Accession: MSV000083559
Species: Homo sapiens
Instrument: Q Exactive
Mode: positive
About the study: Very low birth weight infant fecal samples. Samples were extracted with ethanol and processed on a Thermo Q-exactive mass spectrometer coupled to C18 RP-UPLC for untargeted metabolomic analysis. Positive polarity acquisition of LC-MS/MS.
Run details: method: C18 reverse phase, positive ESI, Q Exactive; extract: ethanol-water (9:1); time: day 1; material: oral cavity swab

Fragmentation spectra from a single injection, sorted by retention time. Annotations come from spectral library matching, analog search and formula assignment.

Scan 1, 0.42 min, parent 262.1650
104.1071 999 C5H14NO+
85.0286 767 C4H5O2+
262.1652 596 C12H24NO5+ (precursor)
145.0497 136 C6H9O4+
141.0912 133 C8H13O2+
97.0649 118 C6H9O+
60.0813 88 C3H10N+
99.0443 58 C5H7O2+
103.0391 52 C4H7O3+
185.0813 52 C9H13O4+
101.0598 51 C5H9O2+
105.1104 48
97.0286 47 C5H5O2+
203.0918 45 C9H15O5+
83.0492 44 C5H7O+
230.0815 42
86.0317 39
123.0807 33
71.0495 32
144.1022 31
87.0442 31
-> Level 3: CAR 5:0;O | C12H23NO5 | [M+H]+.

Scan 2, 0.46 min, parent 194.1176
194.1177 999 C11H16NO2+ (precursor)
108.0808 712 C7H10N+
87.0442 483 C4H7O2+
99.0441 289 C5H7O2+
173.0123 184
135.0441 171 C8H7O2+
191.0228 129
109.0842 60
71.0495 55 C4H7O+
58.0656 54 C3H8N+
145.0337 40
140.0788 36
107.0854 36 C8H11+
135.0804 36
56.9652 35
149.0964 27
158.0893 25
147.0330 25
88.0474 24
-> The ion is C11H16NO2+. Confidence 0.99.

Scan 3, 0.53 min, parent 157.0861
97.0649 999 C6H9O+
111.0805 904 C7H11O+
139.0754 608 C8H11O2+
69.0702 360 C5H9+
99.0441 340 C5H7O2+
115.0754 338 C6H11O2+
97.0285 290 C5H5O2+
71.0495 200 C4H7O+
111.0442 195 C6H7O2+
83.0493 180 C5H7O+
125.0026 167
93.0699 164 C7H9+
55.0184 156 C3H3O+
70.0655 145
83.0857 144 C6H11+
98.0601 143
74.0603 143
139.0391 141
121.0285 129
69.0338 114 C4H5O+
157.0859 113 C8H13O3+ (precursor)
55.0547 111 C4H7+
140.0704 81
67.0546 78 C5H7+
95.0492 69 C6H7O+
112.0845 69
87.0441 66 C4H7O2+
98.0681 66
101.0598 65 C5H9O2+
129.0910 65 C7H13O2+
106.9920 64
97.0077 57
59.0496 57 C3H7O+
140.0791 47
93.0336 45 C6H5O+
79.0544 42 C6H7+
-> Precursor ion composition C8H13O3+; no structure assigned.

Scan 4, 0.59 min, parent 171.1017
125.0599 999 C7H9O2+
111.0805 936 C7H11O+
153.0912 921 C9H13O2+
139.0391 718
111.0442 689 C6H7O2+
124.0759 642
95.0492 460 C6H7O+
81.0701 416 C6H9+
83.0493 303 C5H7O+
97.0649 276 C6H9O+
109.0649 263 C7H9O+
79.0545 233 C6H7+
93.0700 215 C7H9+
89.0710 214
125.0962 210
113.0597 198 C6H9O2+
55.0548 174 C4H7+
107.0856 158 C8H11+
135.0807 150
87.0442 147 C4H7O2+
148.9773 146
69.0338 140 C4H5O+
70.0654 135
153.0550 132
72.0447 131
83.0857 126 C6H11+
71.0495 124 C4H7O+
154.0954 108
97.1012 103 C7H13+
171.1001 103 C9H15O3+ (precursor)
107.0492 94 C7H7O+
126.0633 93
55.0184 91 C3H3O+
99.0443 88 C5H7O2+
85.0650 88 C5H9O+
56.9653 87
-> Precursor ion composition C9H15O3+; no structure assigned.

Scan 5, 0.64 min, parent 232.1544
85.0286 999 C4H5O2+
232.1546 371 C11H22NO4+ (precursor)
173.0811 211 C8H13O4+
60.0813 102 C3H10N+
215.0895 100
197.0810 55
86.0319 42
187.0753 40
-> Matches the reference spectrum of CAR 4:0: C11H21NO4, ion [M+H]+. Class: acylcarnitine.

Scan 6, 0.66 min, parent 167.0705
167.0705 999 C9H11O3+ (precursor)
121.0649 391 C8H9O+
93.0700 258 C7H9+
149.0600 249 C9H9O2+
79.0545 172 C6H7+
107.0493 160 C7H7O+
85.0286 143 C4H5O2+
84.9599 140
125.0599 131 C7H9O2+
123.0442 101 C7H7O2+
91.0543 93 C7H7+
55.0184 80 C3H3O+
105.0389 77
109.0649 74 C7H9O+
107.0856 66
95.0492 64 C6H7O+
101.0235 64 C4H5O3+
139.0755 63 C8H11O2+
97.0649 59 C6H9O+
103.0542 47 C8H7+
81.0701 47 C6H9+
111.0805 44 C7H11O+
84.0446 43
67.0546 38 C5H7+
85.0649 35 C5H9O+
122.0683 35
121.1013 33
149.0958 33
102.9703 30
152.0469 28
56.9653 28
95.0857 26 C7H11+
150.0642 26
73.0288 26 C3H5O2+
123.0807 26
124.0530 25
-> The ion is C9H11O3+. Confidence 1.00.

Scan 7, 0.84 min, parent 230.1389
169.0861 999 C9H13O3+
151.0755 882 C9H11O2+
167.0704 460 C9H11O3+
123.0806 314
183.1015 287 C10H15O3+
125.0598 268 C7H9O2+
153.0912 256 C9H13O2+
165.0913 223 C10H13O2+
111.0442 218 C6H7O2+
95.0856 203 C7H11+
133.0648 191 C9H9O+
83.0492 189 C5H7O+
99.0442 185 C5H7O2+
97.0650 182 C6H9O+
109.0648 179 C7H9O+
195.1017 174 C11H15O3+
107.0856 166 C8H11+
168.1019 161 C9H14NO2+
93.0700 157 C7H9+
84.0809 155
150.0916 148 C9H12NO+
193.0853 148
61.0401 148
170.0894 146
95.0491 145 C6H7O+
139.0393 144
149.0964 142 C10H13O+
105.0698 138 C8H9+
135.0808 129
101.0598 125 C5H9O2+
152.0791 122
81.0701 122 C6H9+
167.1067 119 C10H15O2+
85.0648 119 C5H9O+
125.0962 111
141.0911 111 C8H13O2+
-> Ion C11H20NO4+, likely [M+NH4]+ of C11H16O4; structure open. Confidence 0.98.

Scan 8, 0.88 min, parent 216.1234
98.0600 999
126.0550 502
95.0491 244 C6H7O+
109.0648 180 C7H9O+
99.0441 175 C5H7O2+
199.0637 152
111.0805 148 C7H11O+
93.0699 126 C7H9+
137.0599 119 C8H9O2+
153.0911 116 C9H13O2+
181.0851 116 C10H13O3+
81.0700 105 C6H9+
151.0759 105 C9H11O2+
155.0707 95 C8H11O3+
97.0648 88 C6H9O+
123.0803 84
125.0961 83
71.0495 78 C4H7O+
107.0856 75 C8H11+
139.0751 72 C8H11O2+
179.1069 70
95.0856 65 C7H11+
125.0596 61 C7H9O2+
189.0429 60
137.0961 60 C9H13O+
83.0492 57 C5H7O+
85.0284 56 C4H5O2+
199.0947 56
105.0700 54 C8H9+
113.0598 54 C6H9O2+
169.0862 53 C9H13O3+
141.0910 53 C8H13O2+
181.1217 52
85.0648 51 C5H9O+
109.1010 50 C8H13+
127.0751 49 C7H11O2+
-> The ion is C10H18NO4+. Confidence 0.96.

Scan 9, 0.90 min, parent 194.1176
194.1177 999 C11H16NO2+ (precursor)
135.0441 469 C8H7O2+
118.0463 300
135.0804 168
58.0656 146
107.0856 120 C8H11+
89.0599 108
149.0963 105 C10H13O+
95.0490 89 C6H7O+
109.0412 81
177.0912 75 C11H13O2+
93.0700 70 C7H9+
107.0493 65 C7H7O+
138.0667 62 C8H10O2+•
59.0496 60 C3H7O+
149.0605 55 C9H9O2+
105.0699 54 C8H9+
127.0516 51
109.0650 51 C7H9O+
125.0598 50 C7H9O2+
99.0439 48 C5H7O2+
131.0854 47 C10H11+
79.0545 45 C6H7+
121.0648 45 C8H9O+
147.0803 45 C10H11O+
133.0647 44 C9H9O+
136.0478 44
137.0596 43 C8H9O2+
151.0751 42 C9H11O2+
165.0546 42
81.0701 40 C6H9+
121.1010 38
167.0674 36
162.0802 36
177.0542 35
153.0549 35
-> The ion is C11H16NO2+. Confidence 0.99.

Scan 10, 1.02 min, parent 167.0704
149.0599 999 C9H9O2+
125.0598 393 C7H9O2+
167.0704 373 C9H11O3+ (precursor)
121.0649 283 C8H9O+
84.9598 207
109.0649 195 C7H9O+
93.0699 172 C7H9+
97.0285 149 C5H5O2+
107.0856 135
91.0543 131 C7H7+
97.0649 122 C6H9O+
123.0805 120
150.0634 109
95.0856 104 C7H11+
85.0649 102 C5H9O+
81.0701 89 C6H9+
139.0754 89 C8H11O2+
79.0544 82 C6H7+
139.0391 82 C7H7O3+
111.0805 77 C7H11O+
121.1013 72
125.0961 63
55.0184 62 C3H3O+
95.0492 61 C6H7O+
149.0960 55
149.0239 54
107.0493 49 C7H7O+
131.0855 45
102.9703 42
67.0546 41 C5H7+
126.0630 31
-> The ion is C9H11O3+. Confidence 1.00.

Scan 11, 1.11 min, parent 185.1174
151.0755 999 C9H11O2+
125.0598 700 C7H9O2+
169.0860 632 C9H13O3+
133.0649 619 C9H9O+
128.1071 478
109.0649 435 C7H9O+
85.0649 405 C5H9O+
97.0649 363 C6H9O+
87.0442 325 C4H7O2+
167.1069 312 C10H15O2+
125.0962 286
123.0805 286
107.0856 279 C8H11+
111.0805 260 C7H11O+
101.0598 239 C5H9O2+
95.0856 239 C7H11+
168.1014 210
83.0493 199 C5H7O+
93.0700 189 C7H9+
105.0701 187 C8H9+
167.0705 186
124.0757 185
149.0598 174
149.0962 166 C10H13O+
79.0545 159 C6H7+
121.0648 150 C8H9O+
81.0701 149 C6H9+
121.1013 136
139.1117 131 C9H15O+
139.0755 130 C8H11O2+
55.0547 126 C4H7+
57.0340 114 C3H5O+
142.0864 107
72.0447 99
85.0285 92 C4H5O2+
95.0493 89 C6H7O+
-> Ion C10H17O3+, likely [M+H]+ of C10H16O3; structure open. Confidence 0.92.

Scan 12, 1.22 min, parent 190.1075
173.0810 999 C8H13O4+
137.0598 995 C8H9O2+
155.0704 418 C8H11O3+
109.0649 186 C7H9O+
127.0754 171 C7H11O2+
81.0700 121 C6H9+
111.0441 101 C6H7O2+
174.0844 100
138.0631 99
147.1169 55
93.0700 49 C7H9+
156.0738 43
-> The ion is C8H16NO4+. Confidence 1.00.
